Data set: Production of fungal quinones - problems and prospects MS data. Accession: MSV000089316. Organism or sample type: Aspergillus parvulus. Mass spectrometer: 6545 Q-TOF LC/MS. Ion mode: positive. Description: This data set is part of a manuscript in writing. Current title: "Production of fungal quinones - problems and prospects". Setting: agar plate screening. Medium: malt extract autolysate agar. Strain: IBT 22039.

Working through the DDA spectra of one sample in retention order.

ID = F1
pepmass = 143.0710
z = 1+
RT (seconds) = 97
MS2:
Mz 69.0686 Int 7.2 (C5H9+ (loss of C2H2O3)) / Mz 79.0533 Int 9.0 (C6H7+ (loss of CH2O2 + H2O))
Mz 81.0693 Int 7.7 (C6H9+ (loss of CH2O3)) / Mz 83.0120 Int 39.7 (C4H3O2+ (loss of C3H8O))
Mz 97.0641 Int 34.6 (C6H9O+ (loss of CH2O2)) / Mz 125.0589 Int 100.0 (C7H9O2+ (loss of H2O))
Mz 143.0692 Int 34.6 (C7H11O3+ (precursor))
Assignment: Composition C7H11O3+; not identified further.

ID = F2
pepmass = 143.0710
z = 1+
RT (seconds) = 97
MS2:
Mz 41.0375 Int 14.4 (C3H5+ (loss of C4H6O3)) / Mz 43.0170 Int 12.6 (C2H3O+ (loss of C5H8O2))
Mz 55.0167 Int 6.6 (C3H3O+ (loss of C4H8O2)) / Mz 69.0686 Int 13.1 (C5H9+ (loss of C2H2O3))
Mz 77.0378 Int 6.3 (C6H5+ (loss of CH6O3)) / Mz 79.0532 Int 20.5 (C6H7+ (loss of CH2O2 + H2O))
Mz 81.0690 Int 6.3 (C6H9+ (loss of CH2O3)) / Mz 83.0121 Int 100.0 (C4H3O2+ (loss of C3H8O))
Mz 97.0643 Int 50.5 (C6H9O+ (loss of CH2O2)) / Mz 125.0588 Int 18.1 (C7H9O2+ (loss of H2O))
Assignment: Composition C7H11O3+; not identified further.

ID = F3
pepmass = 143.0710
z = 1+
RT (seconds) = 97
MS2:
Mz 41.0374 Int 68.2 (C3H5+ (loss of C4H6O3)) / Mz 43.0170 Int 43.1 (C2H3O+ (loss of C5H8O2))
Mz 51.0221 Int 16.2 (C4H3+ (loss of C3H8O3)) / Mz 53.0375 Int 8.3 (C4H5+ (loss of C3H6O3))
Mz 55.0168 Int 14.9 (C3H3O+ (loss of C4H8O2)) / Mz 57.0319 Int 7.5
Mz 69.0331 Int 6.2 (C4H5O+ (loss of C3H6O2)) / Mz 77.0378 Int 53.1 (C6H5+ (loss of CH6O3))
Mz 83.0121 Int 100.0 (C4H3O2+ (loss of C3H8O)) / Mz 97.0646 Int 6.1 (C6H9O+ (loss of CH2O2))
Assignment: Ion C7H11O3+, likely [M+H]+ of C7H10O3; structure open.

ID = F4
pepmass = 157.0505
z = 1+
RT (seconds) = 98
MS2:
Mz 43.0166 Int 9.9 (C2H3O+ (loss of C5H6O3)) / Mz 53.0373 Int 5.6 (C4H5+ (loss of C3H4O4))
Mz 55.0167 Int 7.3 (C3H3O+ (loss of C4H6O3)) / Mz 55.0529 Int 28.3 (C4H7+ (loss of C3H2O4))
Mz 65.0375 Int 6.6 (C5H5+ (loss of C2H4O4)) / Mz 83.0118 Int 18.0 (C4H3O2+ (loss of C3H6O2))
Mz 83.0485 Int 10.7 (C5H7O+ (loss of C2H2O3)) / Mz 93.0330 Int 5.1 (C6H5O+ (loss of CH2O2 + H2O))
Mz 111.0430 Int 100.0 (C6H7O2+ (loss of CH2O2)) / Mz 139.0370 Int 4.6
Assignment: Ion C7H9O4+, likely [M+H]+ of C7H8O4; structure open.
Candidates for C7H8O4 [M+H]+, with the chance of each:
  2,5-bis(hydroxymethyl)pyran-4-one, O=c1cc(CO)occ1CO: 8%
  3-hydroxy-2-(hydroxymethyl)-6-methylpyran-4-one, Cc1cc(=O)c(O)c(CO)o1: 4%
  3-hydroxy-6-(hydroxymethyl)-2-methylpyran-4-one, Cc1oc(CO)cc(=O)c1O: 4%
  none of these: 84%

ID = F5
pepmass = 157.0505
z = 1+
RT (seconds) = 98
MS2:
Mz 41.0375 Int 38.0 (C3H5+ (loss of C4H4O4)) / Mz 43.0168 Int 100.0 (C2H3O+ (loss of C5H6O3))
Mz 53.0376 Int 74.9 (C4H5+ (loss of C3H4O4)) / Mz 55.0538 Int 39.3 (C4H7+ (loss of C3H2O4))
Mz 56.9636 Int 21.2 / Mz 65.0379 Int 67.0 (C5H5+ (loss of C2H4O4))
Mz 66.0404 Int 16.6 / Mz 67.0153 Int 12.2
Mz 81.0317 Int 16.8 / Mz 111.0425 Int 21.5 (C6H7O2+ (loss of CH2O2))
Assignment: Ion C7H9O4+, likely [M+H]+ of C7H8O4; structure open.
Candidates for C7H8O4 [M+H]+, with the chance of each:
  2,5-bis(hydroxymethyl)pyran-4-one, O=c1cc(CO)occ1CO: 24%
  3-hydroxy-2-(hydroxymethyl)-6-methylpyran-4-one, Cc1cc(=O)c(O)c(CO)o1: 7%
  Epoxydon, O=C1C(CO)=CC(O)C2OC12: 4%
  O=c1ccoc(CO)c1CO (in silico): 4%
  3-hydroxy-6-(hydroxymethyl)-2-methylpyran-4-one, Cc1oc(CO)cc(=O)c1O: 3%
  none of these: 58%

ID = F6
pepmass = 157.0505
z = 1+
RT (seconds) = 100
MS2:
Mz 43.0167 Int 7.6 (C2H3O+ (loss of C5H6O3)) / Mz 55.0167 Int 3.3
Mz 55.0533 Int 30.0 (C4H7+ (loss of C3H2O4)) / Mz 65.0381 Int 7.8 (C5H5+ (loss of C2H4O4))
Mz 68.9962 Int 3.6 / Mz 71.0119 Int 5.1 (C3H3O2+ (loss of C4H6O2))
Mz 83.0481 Int 10.6 (C5H7O+ (loss of C2H2O3)) / Mz 93.0324 Int 5.7 (C6H5O+ (loss of CH2O2 + H2O))
Mz 111.0432 Int 100.0 (C6H7O2+ (loss of CH2O2)) / Mz 139.0382 Int 6.4 (C7H7O3+ (loss of H2O))
Assignment: Ion C7H9O4+, likely [M+H]+ of C7H8O4; structure open.
Candidates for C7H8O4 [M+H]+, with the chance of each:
  2,5-bis(hydroxymethyl)pyran-4-one, O=c1cc(CO)occ1CO: 8%
  3-hydroxy-2-(hydroxymethyl)-6-methylpyran-4-one, Cc1cc(=O)c(O)c(CO)o1: 4%
  3-hydroxy-6-(hydroxymethyl)-2-methylpyran-4-one, Cc1oc(CO)cc(=O)c1O: 4%
  none of these: 84%

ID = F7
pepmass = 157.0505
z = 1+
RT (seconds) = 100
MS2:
Mz 41.0373 Int 12.6 / Mz 43.0170 Int 100.0 (C2H3O+ (loss of C5H6O3))
Mz 53.0019 Int 8.4 (C3HO+ (loss of C4H8O3)) / Mz 53.0375 Int 49.7 (C4H5+ (loss of C3H4O4))
Mz 55.0167 Int 21.5 (C3H3O+ (loss of C4H6O3)) / Mz 55.0533 Int 85.6 (C4H7+ (loss of C3H2O4))
Mz 65.0381 Int 87.2 (C5H5+ (loss of C2H4O4)) / Mz 68.9962 Int 31.9 (C3HO2+ (loss of C4H8O2))
Mz 71.0118 Int 36.7 (C3H3O2+ (loss of C4H6O2)) / Mz 111.0429 Int 93.8 (C6H7O2+ (loss of CH2O2))
Assignment: Ion C7H9O4+, likely [M+H]+ of C7H8O4; structure open.
Candidates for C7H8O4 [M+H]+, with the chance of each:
  2,5-bis(hydroxymethyl)pyran-4-one, O=c1cc(CO)occ1CO: 24%
  3-hydroxy-2-(hydroxymethyl)-6-methylpyran-4-one, Cc1cc(=O)c(O)c(CO)o1: 7%
  Epoxydon, O=C1C(CO)=CC(O)C2OC12: 4%
  O=c1ccoc(CO)c1CO (in silico): 4%
  3-hydroxy-6-(hydroxymethyl)-2-methylpyran-4-one, Cc1oc(CO)cc(=O)c1O: 3%
  none of these: 58%

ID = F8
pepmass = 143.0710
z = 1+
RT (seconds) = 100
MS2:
Mz 41.0372 Int 14.2 / Mz 43.0169 Int 14.3 (C2H3O+ (loss of C5H8O2))
Mz 55.0165 Int 6.8 (C3H3O+ (loss of C4H8O2)) / Mz 69.0690 Int 15.3 (C5H9+ (loss of C2H2O3))
Mz 77.0380 Int 5.0 (C6H5+ (loss of CH6O3)) / Mz 79.0531 Int 23.6 (C6H7+ (loss of CH2O2 + H2O))
Mz 81.0690 Int 13.7 (C6H9+ (loss of CH2O3)) / Mz 83.0120 Int 100.0 (C4H3O2+ (loss of C3H8O))
Mz 97.0642 Int 42.7 (C6H9O+ (loss of CH2O2)) / Mz 125.0587 Int 18.0 (C7H9O2+ (loss of H2O))
Assignment: Composition C7H11O3+; not identified further.

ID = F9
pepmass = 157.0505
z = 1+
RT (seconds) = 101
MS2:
Mz 43.0172 Int 3.5 / Mz 55.0533 Int 19.6 (C4H7+ (loss of C3H2O4))
Mz 83.0481 Int 23.1 (C5H7O+ (loss of C2H2O3)) / Mz 93.0323 Int 4.5 (C6H5O+ (loss of CH2O2 + H2O))
Mz 111.0433 Int 100.0 (C6H7O2+ (loss of CH2O2)) / Mz 139.0383 Int 96.3 (C7H7O3+ (loss of H2O))
Mz 157.0489 Int 26.5 (C7H9O4+ (precursor))
Assignment: Ion C7H9O4+, likely [M+H]+ of C7H8O4; structure open.

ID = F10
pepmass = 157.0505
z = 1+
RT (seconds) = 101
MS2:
Mz 41.0373 Int 21.5 (C3H5+ (loss of C4H4O4)) / Mz 43.0169 Int 100.0 (C2H3O+ (loss of C5H6O3))
Mz 53.0375 Int 49.9 (C4H5+ (loss of C3H4O4)) / Mz 55.0165 Int 28.1 (C3H3O+ (loss of C4H6O3))
Mz 55.0529 Int 95.2 (C4H7+ (loss of C3H2O4)) / Mz 65.0380 Int 77.5 (C5H5+ (loss of C2H4O4))
Mz 68.9961 Int 25.4 (C3HO2+ (loss of C4H8O2)) / Mz 71.0117 Int 26.6 (C3H3O2+ (loss of C4H6O2))
Mz 109.0273 Int 6.3 (C6H5O2+ (loss of CH4O2)) / Mz 111.0429 Int 94.4 (C6H7O2+ (loss of CH2O2))
Assignment: Ion C7H9O4+, likely [M+H]+ of C7H8O4; structure open.
Candidates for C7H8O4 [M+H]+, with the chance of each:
  2,5-bis(hydroxymethyl)pyran-4-one, O=c1cc(CO)occ1CO: 24%
  3-hydroxy-2-(hydroxymethyl)-6-methylpyran-4-one, Cc1cc(=O)c(O)c(CO)o1: 7%
  Epoxydon, O=C1C(CO)=CC(O)C2OC12: 4%
  O=c1ccoc(CO)c1CO (in silico): 4%
  3-hydroxy-6-(hydroxymethyl)-2-methylpyran-4-one, Cc1oc(CO)cc(=O)c1O: 3%
  none of these: 58%

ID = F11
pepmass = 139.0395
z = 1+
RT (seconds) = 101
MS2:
Mz 41.0372 Int 29.5 / Mz 42.0313 Int 16.3
Mz 43.0169 Int 100.0 (C2H3O+ (loss of C5H4O2)) / Mz 47.0119 Int 12.9 (CH3O2+ (loss of C6H4O))
Mz 53.0374 Int 86.7 (C4H5+ (loss of C3H2O3)) / Mz 55.0163 Int 17.2
Mz 56.9636 Int 92.1 / Mz 67.0494 Int 18.8
Mz 68.9963 Int 43.3 (C3HO2+ (loss of C4H6O)) / Mz 75.0179 Int 19.4
Assignment: Composition C7H7O3+; not identified further.
Candidates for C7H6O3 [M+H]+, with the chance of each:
  6-methyl-4-oxopyran-2-carbaldehyde, Cc1cc(=O)cc(C=O)o1: 12%
  Cc1occc(=O)c1C=O (in silico): 8%
  3-methyl-4-oxopyran-2-carbaldehyde, Cc1c(C=O)occc1=O: 6%
  none of these: 74%

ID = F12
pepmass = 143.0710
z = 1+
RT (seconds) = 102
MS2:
Mz 79.0529 Int 6.6 (C6H7+ (loss of CH2O2 + H2O)) / Mz 81.0691 Int 7.0 (C6H9+ (loss of CH2O3))
Mz 83.0125 Int 32.3 (C4H3O2+ (loss of C3H8O)) / Mz 97.0637 Int 22.5 (C6H9O+ (loss of CH2O2))
Mz 125.0586 Int 100.0 (C7H9O2+ (loss of H2O)) / Mz 143.0694 Int 28.4 (C7H11O3+ (precursor))
Assignment: Composition C7H11O3+; not identified further.

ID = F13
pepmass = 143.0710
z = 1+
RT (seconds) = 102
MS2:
Mz 41.0372 Int 7.9 / Mz 43.0171 Int 10.9 (C2H3O+ (loss of C5H8O2))
Mz 55.0171 Int 6.0 (C3H3O+ (loss of C4H8O2)) / Mz 55.0523 Int 5.2
Mz 69.0683 Int 18.9 / Mz 79.0530 Int 25.3 (C6H7+ (loss of CH2O2 + H2O))
Mz 81.0691 Int 6.2 (C6H9+ (loss of CH2O3)) / Mz 83.0120 Int 100.0 (C4H3O2+ (loss of C3H8O))
Mz 97.0639 Int 54.8 (C6H9O+ (loss of CH2O2)) / Mz 125.0584 Int 12.9 (C7H9O2+ (loss of H2O))
Assignment: Composition C7H11O3+; not identified further.

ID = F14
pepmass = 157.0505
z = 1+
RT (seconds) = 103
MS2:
Mz 55.0532 Int 13.8 (C4H7+ (loss of C3H2O4)) / Mz 83.0481 Int 23.1 (C5H7O+ (loss of C2H2O3))
Mz 93.0322 Int 5.0 (C6H5O+ (loss of CH2O2 + H2O)) / Mz 111.0432 Int 100.0 (C6H7O2+ (loss of CH2O2))
Mz 139.0382 Int 97.9 (C7H7O3+ (loss of H2O)) / Mz 157.0486 Int 27.5 (C7H9O4+ (precursor))
Assignment: Composition C7H9O4+; not identified further.

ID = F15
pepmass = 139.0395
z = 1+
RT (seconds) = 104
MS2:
Mz 41.0378 Int 4.4 (C3H5+ (loss of C4H2O3)) / Mz 55.0532 Int 23.9 (C4H7+ (loss of C3O3))
Mz 56.9638 Int 15.6 / Mz 65.0379 Int 8.7 (C5H5+ (loss of C2H2O3))
Mz 68.9959 Int 5.3 (C3HO2+ (loss of C4H6O)) / Mz 83.0483 Int 20.8 (C5H7O+ (loss of C2O2))
Mz 93.0323 Int 12.0 (C6H5O+ (loss of CH2O2)) / Mz 111.0432 Int 100.0 (C6H7O2+ (loss of CO))
Mz 124.9924 Int 4.4 / Mz 139.0383 Int 72.5 (C7H7O3+ (precursor))
Assignment: Composition C7H7O3+; not identified further.

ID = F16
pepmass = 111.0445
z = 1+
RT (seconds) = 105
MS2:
Mz 43.0169 Int 6.9 (C2H3O+ (loss of C4H4O)) / Mz 53.0384 Int 1.3 (C4H5+ (loss of C2H2O2))
Mz 55.0532 Int 14.1 (C4H7+ (loss of C2O2)) / Mz 65.0378 Int 4.3 (C5H5+ (loss of CH2O2))
Mz 68.9961 Int 1.6 (C3HO2+ (loss of C3H6)) / Mz 69.9935 Int 1.9
Mz 71.0116 Int 1.4 (C3H3O2+ (loss of C3H4)) / Mz 83.0482 Int 11.7 (C5H7O+ (loss of CO))
Mz 93.0323 Int 2.4 (C6H5O+ (loss of H2O)) / Mz 111.0432 Int 100.0 (C6H7O2+ (precursor))
Assignment: Composition C6H7O2+; not identified further.

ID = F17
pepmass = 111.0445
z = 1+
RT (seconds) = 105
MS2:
Mz 41.0374 Int 7.6 (C3H5+ (loss of C3H2O2)) / Mz 43.0169 Int 8.5 (C2H3O+ (loss of C4H4O))
Mz 53.0373 Int 12.1 (C4H5+ (loss of C2H2O2)) / Mz 55.0163 Int 6.1
Mz 55.0532 Int 30.8 (C4H7+ (loss of C2O2)) / Mz 65.0379 Int 23.3 (C5H5+ (loss of CH2O2))
Mz 71.0115 Int 7.4 (C3H3O2+ (loss of C3H4)) / Mz 81.0328 Int 3.8 (C5H5O+ (loss of CH2O))
Mz 93.0342 Int 9.7 / Mz 111.0431 Int 100.0 (C6H7O2+ (precursor))
Assignment: Composition C6H7O2+; not identified further. Possibly an in-source product of F14.

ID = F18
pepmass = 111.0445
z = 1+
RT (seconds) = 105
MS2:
Mz 43.0169 Int 42.5 (C2H3O+ (loss of C4H4O)) / Mz 51.0208 Int 33.2
Mz 53.0374 Int 100.0 (C4H5+ (loss of C2H2O2)) / Mz 55.0538 Int 29.6 (C4H7+ (loss of C2O2))
Mz 63.0218 Int 74.4 (C5H3+ (loss of CH4O2)) / Mz 64.0279 Int 25.4
Mz 65.0363 Int 58.3 / Mz 68.9969 Int 31.5 (C3HO2+ (loss of C3H6))
Assignment: Ion C6H7O2+, likely [M+H]+ of C6H6O2; structure open.
Candidates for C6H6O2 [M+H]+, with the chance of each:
  5-Methylfurfural, Cc1ccc(C=O)o1: 33%
  5-methylpyran-2-one, Cc1ccc(=O)oc1: 8%
  none of these: 59%

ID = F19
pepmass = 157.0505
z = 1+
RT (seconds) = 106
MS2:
Mz 55.0533 Int 14.9 (C4H7+ (loss of C3H2O4)) / Mz 83.0481 Int 19.8 (C5H7O+ (loss of C2H2O3))
Mz 93.0324 Int 4.4 (C6H5O+ (loss of CH2O2 + H2O)) / Mz 111.0433 Int 100.0 (C6H7O2+ (loss of CH2O2))
Mz 139.0381 Int 95.2 (C7H7O3+ (loss of H2O)) / Mz 157.0490 Int 25.4 (C7H9O4+ (precursor))
Assignment: Composition C7H9O4+; not identified further.

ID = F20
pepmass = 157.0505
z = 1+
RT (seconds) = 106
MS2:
Mz 43.0171 Int 5.6 / Mz 55.0533 Int 32.2
Mz 65.0382 Int 7.8 / Mz 68.9963 Int 3.7 (C3HO2+ (loss of C4H8O2))
Mz 71.0119 Int 5.9 / Mz 83.0483 Int 14.6 (C5H7O+ (loss of C2H2O3))
Mz 93.0322 Int 4.3 (C6H5O+ (loss of CH2O2 + H2O)) / Mz 111.0433 Int 100.0 (C6H7O2+ (loss of CH2O2))
Mz 139.0381 Int 9.6 (C7H7O3+ (loss of H2O))
Assignment: Level 3: related to the [M+H]+ ion of Phloroglucinol, Oc1cc(O)cc(O)c1, with +CH2O (+30.0106 Da). Ion C7H9O4+, neutral C7H8O4. The formula is firmer than the structure.

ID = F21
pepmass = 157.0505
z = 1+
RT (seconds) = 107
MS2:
Mz 55.0532 Int 14.7 (C4H7+ (loss of C3H2O4)) / Mz 83.0481 Int 19.7 (C5H7O+ (loss of C2H2O3))
Mz 93.0323 Int 4.4 (C6H5O+ (loss of CH2O2 + H2O)) / Mz 111.0432 Int 100.0 (C6H7O2+ (loss of CH2O2))
Mz 139.0381 Int 84.4 (C7H7O3+ (loss of H2O)) / Mz 157.0488 Int 22.4 (C7H9O4+ (precursor))
Assignment: Composition C7H9O4+; not identified further.

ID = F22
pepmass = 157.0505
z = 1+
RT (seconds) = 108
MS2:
Mz 43.0171 Int 9.0 (C2H3O+ (loss of C5H6O3)) / Mz 53.0377 Int 3.9
Mz 55.0530 Int 34.6 (C4H7+ (loss of C3H2O4)) / Mz 65.0380 Int 11.1 (C5H5+ (loss of C2H4O4))
Mz 69.0329 Int 3.3 / Mz 71.0119 Int 7.1 (C3H3O2+ (loss of C4H6O2))
Mz 83.0480 Int 13.6 (C5H7O+ (loss of C2H2O3)) / Mz 93.0320 Int 5.1 (C6H5O+ (loss of CH2O2 + H2O))
Mz 111.0432 Int 100.0 (C6H7O2+ (loss of CH2O2)) / Mz 139.0378 Int 11.2 (C7H7O3+ (loss of H2O))
Assignment: Composition C7H9O4+; not identified further.

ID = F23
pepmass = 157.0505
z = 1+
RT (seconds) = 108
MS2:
Mz 41.0374 Int 10.6 (C3H5+ (loss of C4H4O4)) / Mz 43.0169 Int 100.0 (C2H3O+ (loss of C5H6O3))
Mz 53.0375 Int 33.8 (C4H5+ (loss of C3H4O4)) / Mz 55.0162 Int 11.7
Mz 55.0532 Int 80.1 (C4H7+ (loss of C3H2O4)) / Mz 65.0377 Int 48.3 (C5H5+ (loss of C2H4O4))
Mz 68.9961 Int 16.3 (C3HO2+ (loss of C4H8O2)) / Mz 71.0119 Int 32.3 (C3H3O2+ (loss of C4H6O2))
Mz 81.0319 Int 8.4 / Mz 111.0430 Int 53.6 (C6H7O2+ (loss of CH2O2))
Assignment: Composition C7H9O4+; not identified further.

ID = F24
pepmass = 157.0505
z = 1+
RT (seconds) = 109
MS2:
Mz 55.0533 Int 12.5 (C4H7+ (loss of C3H2O4)) / Mz 68.9962 Int 3.9
Mz 71.0117 Int 3.9 / Mz 83.0481 Int 20.6 (C5H7O+ (loss of C2H2O3))
Mz 93.0323 Int 4.3 (C6H5O+ (loss of CH2O2 + H2O)) / Mz 111.0431 Int 100.0 (C6H7O2+ (loss of CH2O2))
Mz 139.0379 Int 78.6 (C7H7O3+ (loss of H2O)) / Mz 157.0485 Int 20.9 (C7H9O4+ (precursor))
Assignment: Composition C7H9O4+; not identified further.

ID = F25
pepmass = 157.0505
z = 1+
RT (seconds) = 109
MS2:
Mz 43.0173 Int 9.5 (C2H3O+ (loss of C5H6O3)) / Mz 55.0164 Int 4.9
Mz 55.0530 Int 31.6 (C4H7+ (loss of C3H2O4)) / Mz 65.0380 Int 8.3 (C5H5+ (loss of C2H4O4))
Mz 68.9962 Int 4.0 (C3HO2+ (loss of C4H8O2)) / Mz 71.0118 Int 4.4 (C3H3O2+ (loss of C4H6O2))
Mz 83.0480 Int 14.6 (C5H7O+ (loss of C2H2O3)) / Mz 93.0325 Int 7.5 (C6H5O+ (loss of CH2O2 + H2O))
Mz 111.0431 Int 100.0 (C6H7O2+ (loss of CH2O2)) / Mz 139.0380 Int 11.6 (C7H7O3+ (loss of H2O))
Assignment: Composition C7H9O4+; not identified further.

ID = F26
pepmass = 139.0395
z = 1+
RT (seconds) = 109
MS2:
Mz 43.0165 Int 10.8 / Mz 55.0530 Int 18.0 (C4H7+ (loss of C3O3))
Mz 56.9635 Int 25.3 / Mz 65.0380 Int 11.0 (C5H5+ (loss of C2H2O3))
Mz 69.0324 Int 9.1 (C4H5O+ (loss of C3H2O2)) / Mz 83.0482 Int 40.5 (C5H7O+ (loss of C2O2))
Mz 103.0385 Int 7.0 / Mz 111.0431 Int 100.0 (C6H7O2+ (loss of CO))
Mz 121.0275 Int 5.7 / Mz 139.0378 Int 33.1 (C7H7O3+ (precursor))
Assignment: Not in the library, but it fragments like Hydroquinone (Oc1ccc(O)cc1) offset by +27.9949 = +CO. Formula C7H6O3, [M+H]+. Treat the relationship as a lead only. Co-elutes with F21, which gives this ion as a fragment: possibly formed in the source.

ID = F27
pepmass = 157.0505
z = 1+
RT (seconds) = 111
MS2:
Mz 43.0169 Int 5.5 (C2H3O+ (loss of C5H6O3)) / Mz 55.0529 Int 10.8 (C4H7+ (loss of C3H2O4))
Mz 67.0528 Int 5.6 / Mz 71.0117 Int 4.6 (C3H3O2+ (loss of C4H6O2))
Mz 83.0484 Int 28.2 (C5H7O+ (loss of C2H2O3)) / Mz 88.9974 Int 5.4
Mz 93.0329 Int 5.0 (C6H5O+ (loss of CH2O2 + H2O)) / Mz 111.0432 Int 81.7 (C6H7O2+ (loss of CH2O2))
Mz 139.0380 Int 100.0 (C7H7O3+ (loss of H2O)) / Mz 157.0492 Int 16.5 (C7H9O4+ (precursor))
Assignment: Ion C7H9O4+, likely [M+H]+ of C7H8O4; structure open.

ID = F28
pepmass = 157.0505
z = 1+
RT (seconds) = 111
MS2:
Mz 43.0174 Int 4.8 (C2H3O+ (loss of C5H6O3)) / Mz 53.0378 Int 4.3 (C4H5+ (loss of C3H4O4))
Mz 55.0529 Int 30.9 (C4H7+ (loss of C3H2O4)) / Mz 65.0380 Int 7.0 (C5H5+ (loss of C2H4O4))
Mz 71.0115 Int 5.7 (C3H3O2+ (loss of C4H6O2)) / Mz 74.9978 Int 4.5
Mz 83.0482 Int 17.9 (C5H7O+ (loss of C2H2O3)) / Mz 93.0321 Int 9.1 (C6H5O+ (loss of CH2O2 + H2O))
Mz 111.0432 Int 100.0 (C6H7O2+ (loss of CH2O2)) / Mz 139.0376 Int 10.6 (C7H7O3+ (loss of H2O))
Assignment: Ion C7H9O4+, likely [M+H]+ of C7H8O4; structure open.
Candidates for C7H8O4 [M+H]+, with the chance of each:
  2,5-bis(hydroxymethyl)pyran-4-one, O=c1cc(CO)occ1CO: 8%
  3-hydroxy-2-(hydroxymethyl)-6-methylpyran-4-one, Cc1cc(=O)c(O)c(CO)o1: 4%
  3-hydroxy-6-(hydroxymethyl)-2-methylpyran-4-one, Cc1oc(CO)cc(=O)c1O: 4%
  none of these: 84%

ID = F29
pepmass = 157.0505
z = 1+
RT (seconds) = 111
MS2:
Mz 43.0170 Int 100.0 (C2H3O+ (loss of C5H6O3)) / Mz 53.0378 Int 54.2 (C4H5+ (loss of C3H4O4))
Mz 55.0528 Int 96.5 / Mz 56.9637 Int 31.2
Mz 65.0383 Int 67.7 (C5H5+ (loss of C2H4O4)) / Mz 68.9967 Int 40.5 (C3HO2+ (loss of C4H8O2))
Mz 71.0119 Int 24.4 (C3H3O2+ (loss of C4H6O2)) / Mz 74.9304 Int 24.6
Mz 82.0399 Int 33.3 / Mz 111.0427 Int 31.2 (C6H7O2+ (loss of CH2O2))
Assignment: Ion C7H9O4+, likely [M+H]+ of C7H8O4; structure open.
Candidates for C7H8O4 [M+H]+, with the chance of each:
  2,5-bis(hydroxymethyl)pyran-4-one, O=c1cc(CO)occ1CO: 24%
  3-hydroxy-2-(hydroxymethyl)-6-methylpyran-4-one, Cc1cc(=O)c(O)c(CO)o1: 7%
  Epoxydon, O=C1C(CO)=CC(O)C2OC12: 4%
  O=c1ccoc(CO)c1CO (in silico): 4%
  3-hydroxy-6-(hydroxymethyl)-2-methylpyran-4-one, Cc1oc(CO)cc(=O)c1O: 3%
  none of these: 58%

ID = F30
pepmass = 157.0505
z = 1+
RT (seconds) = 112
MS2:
Mz 41.0372 Int 6.6 / Mz 43.0168 Int 10.5 (C2H3O+ (loss of C5H6O3))
Mz 55.0532 Int 11.2 (C4H7+ (loss of C3H2O4)) / Mz 67.0524 Int 6.7
Mz 68.9959 Int 11.7 (C3HO2+ (loss of C4H8O2)) / Mz 83.0484 Int 21.5 (C5H7O+ (loss of C2H2O3))
Mz 111.0431 Int 95.3 (C6H7O2+ (loss of CH2O2)) / Mz 116.9750 Int 6.2
Mz 139.0377 Int 100.0 (C7H7O3+ (loss of H2O)) / Mz 157.0488 Int 22.9 (C7H9O4+ (precursor))
Assignment: Ion C7H9O4+, likely [M+H]+ of C7H8O4; structure open.

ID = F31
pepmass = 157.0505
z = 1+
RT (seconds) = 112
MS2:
Mz 40.0297 Int 14.5 / Mz 41.0372 Int 98.8
Mz 43.0173 Int 95.9 (C2H3O+ (loss of C5H6O3)) / Mz 55.0165 Int 68.3 (C3H3O+ (loss of C4H6O3))
Mz 55.0530 Int 100.0 (C4H7+ (loss of C3H2O4)) / Mz 65.0382 Int 28.1 (C5H5+ (loss of C2H4O4))
Mz 68.9961 Int 48.1 (C3HO2+ (loss of C4H8O2)) / Mz 72.9349 Int 51.1
Mz 74.9293 Int 82.0 / Mz 111.0428 Int 70.0 (C6H7O2+ (loss of CH2O2))
Assignment: Ion C7H9O4+, likely [M+H]+ of C7H8O4; structure open.
Candidates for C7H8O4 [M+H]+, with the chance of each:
  2,5-bis(hydroxymethyl)pyran-4-one, O=c1cc(CO)occ1CO: 23%
  3-hydroxy-2-(hydroxymethyl)-6-methylpyran-4-one, Cc1cc(=O)c(O)c(CO)o1: 7%
  Epoxydon, O=C1C(CO)=CC(O)C2OC12: 4%
  O=c1ccoc(CO)c1CO (in silico): 4%
  3-hydroxy-6-(hydroxymethyl)-2-methylpyran-4-one, Cc1oc(CO)cc(=O)c1O: 3%
  none of these: 59%

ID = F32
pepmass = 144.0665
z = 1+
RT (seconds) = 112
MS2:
Mz 42.0329 Int 6.7 (C2H4N+ (loss of C4H6O3)) / Mz 57.0324 Int 10.5 (C3H5O+ (loss of C3H5NO2))
Mz 60.0435 Int 41.2 (C2H6NO+ (loss of C4H4O2)) / Mz 84.0433 Int 11.9 (C4H6NO+ (loss of C2H4O2))
Mz 85.0278 Int 90.7 (C4H5O2+ (loss of C2H5NO)) / Mz 102.0545 Int 3.6
Mz 103.0521 Int 3.1 / Mz 124.0053 Int 5.0
Mz 126.0541 Int 17.0 (C6H8NO2+ (loss of H2O)) / Mz 144.0648 Int 100.0 (C6H10NO3+ (precursor))
Assignment: Composition C6H10NO3+; not identified further.

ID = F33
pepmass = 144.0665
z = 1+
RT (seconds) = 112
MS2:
Mz 42.0325 Int 10.6 / Mz 43.0174 Int 10.3 (C2H3O+ (loss of C4H7NO2))
Mz 55.0532 Int 4.0 / Mz 57.0328 Int 21.7 (C3H5O+ (loss of C3H5NO2))
Mz 60.0431 Int 34.3 (C2H6NO+ (loss of C4H4O2)) / Mz 60.9856 Int 4.1
Mz 84.0430 Int 15.6 (C4H6NO+ (loss of C2H4O2)) / Mz 84.9068 Int 3.5
Mz 85.0277 Int 100.0 (C4H5O2+ (loss of C2H5NO)) / Mz 144.0656 Int 9.9 (C6H10NO3+ (precursor))
Assignment: Composition C6H10NO3+; not identified further.

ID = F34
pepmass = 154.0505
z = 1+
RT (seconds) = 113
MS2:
Mz 53.0375 Int 74.3 (C4H5+ (loss of C3H3NO3)) / Mz 54.0329 Int 17.3 (C3H4N+ (loss of C4H4O3))
Mz 63.0222 Int 6.4 (C5H3+ (loss of C2H5NO3)) / Mz 64.0167 Int 3.6
Mz 80.0487 Int 100.0 (C5H6N+ (loss of C2H2O3)) / Mz 108.0442 Int 4.2 (C6H6NO+ (loss of CH2O2))
Assignment: Ion C7H8NO3+, likely [M+H]+ of C7H7NO3; structure open.

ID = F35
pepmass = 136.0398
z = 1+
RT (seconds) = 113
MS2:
Mz 51.0215 Int 28.6 / Mz 53.0378 Int 100.0 (C4H5+ (loss of C3HNO2))
Mz 54.0337 Int 4.4 (C3H4N+ (loss of C4H2O2)) / Mz 63.0222 Int 8.3 (C5H3+ (loss of C2H3NO2))
Mz 64.0177 Int 4.8 (C4H2N+ (loss of C3H4O2)) / Mz 65.0250 Int 10.5 (C4H3N+•)
Mz 79.9063 Int 4.8 / Mz 80.0488 Int 49.2 (C5H6N+ (loss of C2O2))
Mz 121.0864 Int 10.0
Assignment: Composition C7H6NO2+; not identified further.

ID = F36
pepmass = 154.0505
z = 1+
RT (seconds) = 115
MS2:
Mz 53.0376 Int 75.9 (C4H5+ (loss of C3H3NO3)) / Mz 54.0336 Int 12.7 (C3H4N+ (loss of C4H4O3))
Mz 78.0329 Int 8.9 (C5H4N+ (loss of C2H4O3)) / Mz 80.0487 Int 100.0 (C5H6N+ (loss of C2H2O3))
Assignment: Ion C7H8NO3+, likely [M+H]+ of C7H7NO3; structure open.

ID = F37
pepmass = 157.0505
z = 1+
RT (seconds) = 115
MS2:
Mz 55.0531 Int 12.4 (C4H7+ (loss of C3H2O4)) / Mz 82.9790 Int 7.7
Mz 83.0113 Int 6.3 (C4H3O2+ (loss of C3H6O2)) / Mz 83.0477 Int 15.6 (C5H7O+ (loss of C2H2O3))
Mz 93.0319 Int 11.3 (C6H5O+ (loss of CH2O2 + H2O)) / Mz 109.0268 Int 3.9
Mz 111.0428 Int 100.0 (C6H7O2+ (loss of CH2O2)) / Mz 139.0382 Int 90.9 (C7H7O3+ (loss of H2O))
Mz 148.9901 Int 6.4 / Mz 157.0484 Int 11.2 (C7H9O4+ (precursor))
Assignment: Ion C7H9O4+, likely [M+H]+ of C7H8O4; structure open.

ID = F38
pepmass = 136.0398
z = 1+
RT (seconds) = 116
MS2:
Mz 42.9836 Int 18.9 / Mz 74.9288 Int 6.1
Mz 79.9403 Int 16.7 / Mz 80.0484 Int 51.0 (C5H6N+ (loss of C2O2))
Mz 95.0087 Int 3.1 / Mz 108.0439 Int 100.0 (C6H6NO+ (loss of CO))
Mz 111.0426 Int 6.4 / Mz 136.0381 Int 93.1 (C7H6NO2+ (precursor))
Assignment: Composition C7H6NO2+; not identified further.
Candidates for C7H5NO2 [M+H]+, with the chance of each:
  1H-pyrano[3,4-b]pyrrol-7-one, O=c1occc2cc[nH]c12: 12%
  2H-pyrano[3,4-c]pyrrol-4-one, O=c1occc2c[nH]cc12: 9%
  pyridine-3,5-dicarbaldehyde, O=Cc1cncc(C=O)c1: 3%
  4H-furo[3,2-b]pyrrole-5-carbaldehyde, O=Cc1cc2occc2[nH]1: 3%
  none of these: 73%
